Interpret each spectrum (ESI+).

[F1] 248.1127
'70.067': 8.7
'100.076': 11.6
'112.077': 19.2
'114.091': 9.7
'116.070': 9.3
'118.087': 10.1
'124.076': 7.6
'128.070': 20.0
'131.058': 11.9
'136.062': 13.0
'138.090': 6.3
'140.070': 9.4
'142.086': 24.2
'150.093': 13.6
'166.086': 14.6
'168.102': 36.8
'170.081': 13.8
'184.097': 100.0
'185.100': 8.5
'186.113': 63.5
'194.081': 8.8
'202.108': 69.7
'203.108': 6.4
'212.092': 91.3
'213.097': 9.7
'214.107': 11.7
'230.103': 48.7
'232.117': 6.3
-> C10H18NO6+; most likely C10H17NO6 as [M+H]+. No structure assigned. Elutes at 0.3 min.
Fragment ions: 230.103: C10H16NO5+ (H2O lost) | 212.092: C10H14NO4+ (2 H2O lost) | 202.108: C9H16NO4+ (CH2O2 lost) | 194.081: C10H12NO3+ (3 H2O lost) | 186.113: C9H16NO3+ (CH2O3 lost) | 184.097: C9H14NO3+ (CH2O2 + H2O lost) | 170.081: C8H12NO3+ (C2H6O3 lost) | 168.102: C9H14NO2+ (CH4O4 lost) | 166.086: C9H12NO2+ (CH6O4 lost) | 150.093: C9H12NO+ (CH6O5 lost) | 128.070: C6H10NO2+ (C4H8O4 lost) | 124.076: C7H10NO+ (C3H8O5 lost) | 118.087: C5H12NO2+ (C5H6O4 lost) | 116.070: C5H10NO2+ (C5H8O4 lost) | 114.091: C6H12NO+ (C4H6O5 lost) | 112.077: C6H10NO+ (C4H8O5 lost) | 100.076: C5H10NO+ (C5H8O5 lost)

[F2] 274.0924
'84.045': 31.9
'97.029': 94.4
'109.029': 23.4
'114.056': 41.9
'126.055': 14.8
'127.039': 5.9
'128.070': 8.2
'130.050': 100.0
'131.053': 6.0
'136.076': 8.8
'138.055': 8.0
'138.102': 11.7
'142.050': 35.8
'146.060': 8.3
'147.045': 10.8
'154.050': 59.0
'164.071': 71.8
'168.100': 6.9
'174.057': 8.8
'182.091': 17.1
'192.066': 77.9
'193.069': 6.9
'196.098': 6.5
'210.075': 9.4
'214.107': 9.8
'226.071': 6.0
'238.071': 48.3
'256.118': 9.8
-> C11H16NO7+; most likely C11H15NO7 as [M+H]+. No structure assigned. Likely class: Carboxylic acids and derivatives. Elutes at 0.3 min.
Ranked candidates for C11H17NO8 [M+H-H2O]+: O=C(O)C1CCC(=O)N1CC1(O)OCC(O)C(O)C1O: 0.08 | N-Fructosyl pyroglutamate, O=C(O)C1CCC(=O)N1CC1(O)OC(CO)C(O)C1O: 0.07 | none of these: 0.85
Fragment ions: 226.071: C10H12NO5+ (CH4O2 lost) | 196.098: C10H14NO3+ (CH2O4 lost) | 192.066: C10H10NO3+ (CH6O4 lost) | 164.071: C9H10NO2+ (C2H6O5 lost) | 154.050: C7H8NO3+ (C4H8O4 lost) | 147.045: C9H7O2+ (C2H9NO5 lost) | 146.060: C9H8NO+ (C2H8O6 lost) | 142.050: C6H8NO3+ (C5H8O4 lost) | 138.055: C7H8NO2+ (C4H8O5 lost) | 136.076: C8H10NO+ (C3H6O6 lost) | 130.050: C5H8NO3+ (C6H8O4 lost) | 128.070: C6H10NO2+ (C5H6O5 lost) | 127.039: C6H7O3+ (C5H9NO4 lost) | 126.055: C6H8NO2+ (C5H8O5 lost) | 114.056: C5H8NO2+ (C6H8O5 lost) | 109.029: C6H5O2+ (C5H11NO5 lost) | 97.029: C5H5O2+ (C6H11NO5 lost) | 84.045: C4H6NO+ (C7H10O6 lost)

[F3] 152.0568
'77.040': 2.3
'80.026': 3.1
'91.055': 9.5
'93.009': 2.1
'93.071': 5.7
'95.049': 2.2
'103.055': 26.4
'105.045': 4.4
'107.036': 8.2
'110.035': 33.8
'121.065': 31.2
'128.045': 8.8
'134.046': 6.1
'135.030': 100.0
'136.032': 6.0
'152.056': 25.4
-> The ion is C5H6N5O+. Likely class: Imidazopyrimidines. Elutes at 0.4 min.
Fragment ions: 152.056: C5H6N5O+ precursor | 135.030: C5H3N4O+ (NH3 lost) | 134.046: C5H4N5+ (H2O lost) | 110.035: C4H4N3O+ (CH2N2 lost) | 107.036: C4H3N4+ (CH3NO lost)

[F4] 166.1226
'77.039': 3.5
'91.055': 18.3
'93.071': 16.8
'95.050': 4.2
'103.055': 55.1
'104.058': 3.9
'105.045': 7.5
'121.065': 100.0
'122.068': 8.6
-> The ion is C10H16NO+. Elutes at 0.4 min.
Fragment ions: 121.065: C8H9O+ (C2H7N lost) | 103.055: C8H7+ (C2H9NO lost) | 95.050: C6H7O+ (C4H9N lost) | 93.071: C7H9+ (C3H7NO lost) | 91.055: C7H7+ (C3H9NO lost)

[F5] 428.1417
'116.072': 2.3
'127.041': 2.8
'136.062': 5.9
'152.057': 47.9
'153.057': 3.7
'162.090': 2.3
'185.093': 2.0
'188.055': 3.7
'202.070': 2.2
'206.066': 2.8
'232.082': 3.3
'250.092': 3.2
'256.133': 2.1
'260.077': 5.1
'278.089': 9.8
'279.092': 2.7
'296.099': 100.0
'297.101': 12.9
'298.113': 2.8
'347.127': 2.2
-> C16H22N5O9+; most likely C16H21N5O9 as [M+H]+. No structure assigned. Likely class: Purine nucleosides. Elutes at 0.4 min.
Ranked candidates for C16H21N5O9 [M+H]+: O=C1OC(CO)C(O)CC1Nc1nc2c(ncn2C2OC(CO)C(O)C2O)c(=O)[nH]1: 0.18 | none of these: 0.82
Fragment ions: 296.099: C11H14N5O5+ (C5H8O4 lost) | 278.089: C11H12N5O4+ (C5H10O5 lost) | 136.062: C5H6N5+

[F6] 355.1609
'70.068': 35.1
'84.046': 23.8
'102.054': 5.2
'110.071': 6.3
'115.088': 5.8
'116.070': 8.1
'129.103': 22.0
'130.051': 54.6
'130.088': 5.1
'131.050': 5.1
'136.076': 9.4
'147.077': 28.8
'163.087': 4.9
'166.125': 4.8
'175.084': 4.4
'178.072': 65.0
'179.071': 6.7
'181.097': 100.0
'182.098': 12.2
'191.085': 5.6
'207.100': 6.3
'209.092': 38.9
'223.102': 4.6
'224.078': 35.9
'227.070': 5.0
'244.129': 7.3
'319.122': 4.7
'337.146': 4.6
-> C15H23N4O6+; most likely C15H22N4O6 as [M+H]+. No structure assigned. Elutes at 0.5 min.
Ranked candidates: NC(=O)CCC(NC(=O)C1CCCN1C(=O)C1CCC(=O)N1)C(=O)O as [M+H]+ (in silico): 0.19 | Glu-Pro-Gln, NC(=O)CCC(NC(=O)C1CCCN1C(=O)C(N)CCC(=O)O)C(=O)O as [M+H-H2O]+: 0.09 | none of these: 0.72
Fragment ions: 244.129: C10H18N3O4+ (C5H5NO2 lost) | 209.092: C10H13N2O3+ (C5H10N2O3 lost) | 181.097: C9H13N2O2+ (C6H10N2O4 lost) | 179.071: C10H11O3+ (C5H12N4O3 lost) | 178.072: C6H12NO5+ (C9H11N3O lost) | 175.084: C5H11N4O3+ (C10H12O3 lost) | 163.087: C9H11N2O+ (C6H12N2O5 lost) | 147.077: C5H11N2O3+ | 136.076: C8H10NO+ | 131.050: C9H7O+ | 130.051: C5H8NO3+ | 129.103: C6H13N2O+ | 116.070: C5H10NO2+ | 110.071: C5H8N3+ | 102.054: C4H8NO2+

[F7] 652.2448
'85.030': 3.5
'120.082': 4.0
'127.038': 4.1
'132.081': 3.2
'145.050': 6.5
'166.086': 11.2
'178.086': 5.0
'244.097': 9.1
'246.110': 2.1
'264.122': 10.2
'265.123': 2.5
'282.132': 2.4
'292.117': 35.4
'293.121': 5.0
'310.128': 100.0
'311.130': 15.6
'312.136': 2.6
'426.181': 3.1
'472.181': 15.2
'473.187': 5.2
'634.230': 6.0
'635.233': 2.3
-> C27H42NO17+; most likely C27H41NO17 as [M+H]+. No structure assigned. Elutes at 0.6 min.
Fragment ions: 473.187: C18H33O14+ (C9H9NO3 lost) | 472.181: C21H30NO11+ (C6H12O6 lost) | 310.128: C15H20NO6+ | 244.097: C14H14NO3+ | 178.086: C10H12NO2+ | 166.086: C9H12NO2+ | 145.050: C6H9O4+

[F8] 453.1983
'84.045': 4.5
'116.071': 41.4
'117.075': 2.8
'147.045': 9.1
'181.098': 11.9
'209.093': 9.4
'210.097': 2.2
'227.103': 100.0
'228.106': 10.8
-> The ion is C20H29N4O8+. Elutes at 0.6 min.
Fragment ions: 227.103: C10H15N2O4+ | 209.093: C10H13N2O3+ | 181.098: C9H13N2O2+ | 147.045: C9H7O2+ | 116.071: C5H10NO2+ | 84.045: C4H6NO+

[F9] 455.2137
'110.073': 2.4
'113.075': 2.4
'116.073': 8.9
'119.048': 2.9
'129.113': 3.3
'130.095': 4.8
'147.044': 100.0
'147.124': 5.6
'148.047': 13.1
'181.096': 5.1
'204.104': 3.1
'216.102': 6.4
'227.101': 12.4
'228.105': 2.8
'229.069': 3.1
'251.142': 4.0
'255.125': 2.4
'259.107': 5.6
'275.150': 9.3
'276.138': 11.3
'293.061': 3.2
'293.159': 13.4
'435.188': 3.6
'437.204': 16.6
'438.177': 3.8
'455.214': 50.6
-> C20H31N4O8+; most likely C20H30N4O8 as [M+H]+. No structure assigned. Elutes at 0.7 min.
Fragment ions: 455.214: C20H31N4O8+ precursor | 437.204: C20H29N4O7+ (H2O lost) | 293.159: C13H25O7+ (C7H6N4O lost) | 276.138: C17H16N4+• | 216.102: C13H14NO2+ | 147.124: C5H15N4O+ | 147.044: C9H7O2+

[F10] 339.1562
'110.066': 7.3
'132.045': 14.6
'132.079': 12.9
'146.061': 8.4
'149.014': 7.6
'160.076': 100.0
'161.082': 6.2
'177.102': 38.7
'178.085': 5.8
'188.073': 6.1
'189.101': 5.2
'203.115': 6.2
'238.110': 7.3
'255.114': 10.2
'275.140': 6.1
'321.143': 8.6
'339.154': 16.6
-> C16H23N2O6+; most likely C16H22N2O6 as [M+H]+. No structure assigned. Likely class: Indoles and derivatives. Elutes at 0.7 min.
Ranked candidates for C16H22N2O6 [M+H]+: Desoxyfructo-serotonin, O=C(CNCCc1c[nH]c2ccc(O)cc12)C(O)C(O)C(O)CO: 0.12 | O=C(NCCc1c[nH]c2ccc(O)cc12)C(O)CC(O)C(O)CO (in silico): 0.05 | Oc1ccc2[nH]cc(CCNCC3(O)OCC(O)C(O)C3O)c2c1: 0.03 | none of these: 0.80
Fragment ions: 339.154: C16H23N2O6+ precursor | 275.140: C15H19N2O3+ (CH2O2 + H2O lost) | 255.114: C15H15N2O2+ (CH8O4 lost) | 177.102: C10H13N2O+ (C6H10O5 lost) | 160.076: C10H10NO+ (C6H13NO5 lost) | 146.061: C9H8NO+ (C7H15NO5 lost) | 132.045: C8H6NO+

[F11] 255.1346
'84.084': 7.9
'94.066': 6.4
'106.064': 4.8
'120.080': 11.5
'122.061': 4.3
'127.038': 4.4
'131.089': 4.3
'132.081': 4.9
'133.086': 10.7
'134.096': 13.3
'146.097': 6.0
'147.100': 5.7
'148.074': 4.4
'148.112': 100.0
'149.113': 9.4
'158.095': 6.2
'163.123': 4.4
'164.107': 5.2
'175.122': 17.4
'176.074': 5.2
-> The ion is C12H19N2O4+. Another ion of the same compound would help confirm this. Elutes at 0.8 min.
Fragment ions: 164.107: C10H14NO+ (C2H5NO3 lost) | 163.123: C10H15N2+ (C2H4O4 lost) | 148.112: C10H14N+ (C2H5NO4 lost) | 146.097: C10H12N+ (C2H7NO4 lost) | 134.096: C9H12N+ (C3H7NO4 lost) | 133.086: C6H13O3+ (C6H6N2O lost) | 132.081: C9H10N+ (C3H9NO4 lost) | 127.038: C6H7O3+ (C6H12N2O lost) | 122.061: C7H8NO+ (C5H11NO3 lost) | 120.080: C8H10N+ (C4H9NO4 lost) | 94.066: C6H8N+ (C6H11NO4 lost)

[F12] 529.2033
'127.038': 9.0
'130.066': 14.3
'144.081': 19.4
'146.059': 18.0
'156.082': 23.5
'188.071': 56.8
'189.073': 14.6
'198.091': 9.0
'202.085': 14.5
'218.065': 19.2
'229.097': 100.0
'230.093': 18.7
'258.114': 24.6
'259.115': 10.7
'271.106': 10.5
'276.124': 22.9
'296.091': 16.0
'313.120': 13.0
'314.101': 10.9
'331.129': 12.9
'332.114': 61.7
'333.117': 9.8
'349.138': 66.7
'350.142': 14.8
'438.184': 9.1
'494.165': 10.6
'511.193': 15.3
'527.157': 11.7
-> C23H33N2O12+; most likely C23H32N2O12 as [M+H]+. No structure assigned. Elutes at 0.9 min.
Fragment ions: 511.193: C23H31N2O11+ (H2O lost) | 349.138: C14H23NO9+• | 332.114: C17H18NO6+ (C6H15NO6 lost) | 331.129: C17H19N2O5+ (C6H14O7 lost) | 314.101: C14H18O8+• | 296.091: C14H16O7+• | 276.124: C15H18NO4+ | 271.106: C12H17NO6+• | 258.114: C15H16NO3+ | 229.097: C13H13N2O2+ | 198.091: C13H12NO+ | 188.071: C11H10NO2+ | 144.081: C10H10N+ | 130.066: C9H8N+

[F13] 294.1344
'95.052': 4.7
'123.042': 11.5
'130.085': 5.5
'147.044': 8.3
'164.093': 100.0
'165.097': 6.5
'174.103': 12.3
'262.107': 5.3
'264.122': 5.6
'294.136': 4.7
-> Not annotated. Elutes at 1.0 min.

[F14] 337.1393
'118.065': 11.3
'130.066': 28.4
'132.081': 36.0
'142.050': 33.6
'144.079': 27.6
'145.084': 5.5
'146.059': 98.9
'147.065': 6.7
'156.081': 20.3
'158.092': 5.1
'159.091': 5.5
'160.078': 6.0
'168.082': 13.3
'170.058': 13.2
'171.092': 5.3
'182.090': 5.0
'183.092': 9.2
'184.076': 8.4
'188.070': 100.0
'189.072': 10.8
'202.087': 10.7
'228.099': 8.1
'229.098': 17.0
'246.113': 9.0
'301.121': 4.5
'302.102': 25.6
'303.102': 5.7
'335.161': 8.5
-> C16H21N2O6+; most likely C16H20N2O6 as [M+H]+. No structure assigned. Elutes at 1.0 min.
Ranked candidates for C16H20N2O6 [M+H]+: NC(Cc1cn(C2OCC(O)C(O)C2O)c2ccccc12)C(=O)O: 0.11 | NC(Cc1cn(C2OC(CO)C(O)C2O)c2ccccc12)C(=O)O (in silico): 0.09 | O=C(O)C1Cc2c([nH]c3ccccc23)C(C(O)C(O)C(O)CO)N1: 0.08 | NC(Cc1c(C2OCC(O)C(O)C2O)[nH]c2ccccc12)C(=O)O: 0.07 | none of these: 0.65
Fragment ions: 302.102: C16H16NO5+ (H2O + NH3 lost) | 246.113: C14H16NO3+ (C2H5NO3 lost) | 229.098: C13H13N2O2+ (C3H8O4 lost) | 202.087: C12H12NO2+ (C4H9NO4 lost) | 188.070: C11H10NO2+ (C5H11NO4 lost) | 184.076: C12H10NO+ (C4H11NO5 lost) | 183.092: C12H11N2+ (C4H10O6 lost) | 171.092: C11H11N2+ (C5H10O6 lost) | 170.058: C8H10O4+• | 168.082: C12H10N+ (C4H11NO6 lost) | 156.081: C11H10N+ (C5H11NO6 lost) | 142.050: C6H8NO3+ (C10H13NO3 lost) | 132.081: C9H10N+ | 130.066: C9H8N+ | 118.065: C8H8N+

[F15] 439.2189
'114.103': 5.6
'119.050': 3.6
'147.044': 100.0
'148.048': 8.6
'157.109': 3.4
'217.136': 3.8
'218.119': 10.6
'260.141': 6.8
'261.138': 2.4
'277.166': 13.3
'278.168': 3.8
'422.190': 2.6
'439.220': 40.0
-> C20H31N4O7+; most likely C20H30N4O7 as [M+H]+. No structure assigned. Likely class: Cinnamic acids and derivatives. Elutes at 1.1 min.
Ranked candidates for C20H30N4O7 [M+H]+: N=C(NCCCCNC(=O)C=Cc1ccc(O)cc1)NC1OC(CO)C(O)C(O)C1O (in silico): 0.15 | none of these: 0.85
Fragment ions: 439.220: C20H31N4O7+ precursor | 277.166: C14H21N4O2+ (C6H10O5 lost) | 218.119: C13H16NO2+ | 147.044: C9H7O2+ | 114.103: C5H12N3+

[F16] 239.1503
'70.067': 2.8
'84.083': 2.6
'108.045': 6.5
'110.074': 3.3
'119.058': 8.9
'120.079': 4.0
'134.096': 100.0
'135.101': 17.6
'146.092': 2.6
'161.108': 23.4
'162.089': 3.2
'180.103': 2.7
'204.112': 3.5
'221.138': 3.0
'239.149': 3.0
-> The ion is C11H19N4O2+. Elutes at 1.2 min.
Fragment ions: 239.149: C11H19N4O2+ precursor | 161.108: C10H13N2+ (CH6N2O2 lost) | 134.096: C9H12N+ (C2H7N3O2 lost) | 108.045: C6H6NO+ (C5H13N3O lost)

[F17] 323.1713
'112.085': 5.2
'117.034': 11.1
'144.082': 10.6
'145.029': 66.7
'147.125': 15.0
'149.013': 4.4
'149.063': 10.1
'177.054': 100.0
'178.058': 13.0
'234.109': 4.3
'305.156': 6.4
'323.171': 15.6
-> C15H23N4O4+; most likely C15H22N4O4 as [M+H]+. No structure assigned. Likely class: Cinnamic acids and derivatives. Elutes at 1.2 min.
Ranked candidates for C15H22N4O4 [M+H]+: COc1cc(C=CC(=O)NCCC(O)CNC(=N)N)ccc1O (in silico): 0.11 | COc1cc(C=CC(=O)NCC(O)CCNC(=N)N)ccc1O (in silico): 0.03 | none of these: 0.86
Fragment ions: 323.171: C15H23N4O4+ precursor | 177.054: C10H9O3+ (C5H14N4O lost) | 147.125: C5H15N4O+ (C10H8O3 lost) | 145.029: C9H5O2+ (C6H18N4O2 lost) | 144.082: C10H10N+ (C5H13N3O4 lost) | 117.034: C8H5O+

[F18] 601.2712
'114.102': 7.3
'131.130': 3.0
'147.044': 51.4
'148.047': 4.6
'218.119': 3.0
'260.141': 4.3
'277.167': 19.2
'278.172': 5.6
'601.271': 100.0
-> The ion is C26H41N4O12+. Elutes at 1.4 min.
Fragment ions: 601.271: C26H41N4O12+ precursor | 277.167: C14H21N4O2+ | 260.141: C14H18N3O2+ | 218.119: C13H16NO2+ | 147.044: C9H7O2+ | 131.130: C5H15N4+ | 114.102: C5H12N3+

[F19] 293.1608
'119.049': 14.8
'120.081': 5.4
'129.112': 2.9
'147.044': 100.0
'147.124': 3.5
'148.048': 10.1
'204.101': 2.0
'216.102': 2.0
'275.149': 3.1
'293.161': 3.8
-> C14H21N4O3+; most likely C14H20N4O3 as [M+H]+. No structure assigned. Likely class: Cinnamic acids and derivatives. Elutes at 1.5 min.
Ranked candidates for C14H20N4O3 [M+H]+: N=C(N)NCC(O)CCNC(=O)C=Cc1ccc(O)cc1: 0.27 | NC(N)=NCCC(O)CNC(=O)C=Cc1ccc(O)cc1: 0.04 | none of these: 0.69
Fragment ions: 293.161: C14H21N4O3+ precursor | 147.044: C9H7O2+ (C5H14N4O lost) | 120.081: C8H10N+ (C6H11N3O3 lost) | 119.049: C8H7O+ (C6H14N4O2 lost)

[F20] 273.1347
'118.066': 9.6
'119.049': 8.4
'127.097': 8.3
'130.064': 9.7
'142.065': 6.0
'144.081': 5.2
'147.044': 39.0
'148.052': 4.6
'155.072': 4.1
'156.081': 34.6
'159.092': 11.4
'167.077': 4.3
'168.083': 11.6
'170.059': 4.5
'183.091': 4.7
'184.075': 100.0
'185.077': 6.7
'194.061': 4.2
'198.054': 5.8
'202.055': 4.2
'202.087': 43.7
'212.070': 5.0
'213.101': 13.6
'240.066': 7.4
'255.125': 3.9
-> Level 4: C14H16N4O2 | [M+H]+. Elutes at 1.6 min.
Fragment ions: 202.087: C12H12NO2+ (C2H5N3 lost) | 194.061: C13H8NO+ (CH9N3O lost) | 184.075: C10H8N4+• | 159.092: C10H11N2+ (C4H6N2O2 lost) | 156.081: C11H10N+ (C3H7N3O2 lost) | 147.044: C9H7O2+ (C5H10N4 lost) | 144.081: C10H10N+ (C4H7N3O2 lost) | 142.065: C10H8N+ (C4H9N3O2 lost) | 119.049: C8H7O+ (C6H10N4O lost) | 118.066: C8H8N+ (C6H9N3O2 lost)

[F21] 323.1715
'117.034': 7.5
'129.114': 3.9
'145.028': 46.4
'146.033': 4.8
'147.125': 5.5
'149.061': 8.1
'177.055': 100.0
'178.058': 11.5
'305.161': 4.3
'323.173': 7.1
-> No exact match. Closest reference: Feruloyl agmatine, COc1cc(C=CC(=O)NCCCCN=C(N)N)ccc1O ([M+H]+ 307.1765), shifted by +15.9949 (+O). That gives C15H22N4O4 ([M+H]+). Suggests an extra oxygen (hydroxylated or oxidized form). The link is tentative. Elutes at 2.5 min.
Fragment ions: 323.173: C15H23N4O4+ precursor | 177.055: C10H9O3+ (C5H14N4O lost) | 149.061: C9H9O2+ (C6H14N4O2 lost) | 147.125: C5H15N4O+ (C10H8O3 lost) | 145.028: C9H5O2+ (C6H18N4O2 lost) | 117.034: C8H5O+

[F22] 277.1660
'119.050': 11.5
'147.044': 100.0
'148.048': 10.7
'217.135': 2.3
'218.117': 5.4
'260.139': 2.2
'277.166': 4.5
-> Coumaroyl agmatine, C14H20N4O2, [M+H]+, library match (level 2). SMILES NC(N)=NCCCCNC(=O)C=Cc1ccc(O)cc1. Class: Cinnamic acids and derivatives. Elutes at 2.8 min.
Fragment ions: 277.166: C14H21N4O2+ precursor | 218.117: C13H16NO2+ (*CCCCNC(=O)C=Cc1ccc(O)cc1) | 147.044: C9H7O2+ coumaroyl acylium | 119.050: C8H7O+ (*C=Cc1ccc(O)cc1)

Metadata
Source given for the study: food metagenome
Mass spectrometer: maXis
Preparation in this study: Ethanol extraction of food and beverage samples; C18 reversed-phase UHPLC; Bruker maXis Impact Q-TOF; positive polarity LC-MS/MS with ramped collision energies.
This injection: method: C18 RP-UHPLC, Bruker maXis Impact Q-TOF, positive mode LC-MS/MS; material: food and beverage; extract: ethanol
Dataset: Global Foodomics dataset 3500
Keywords: food
Accession: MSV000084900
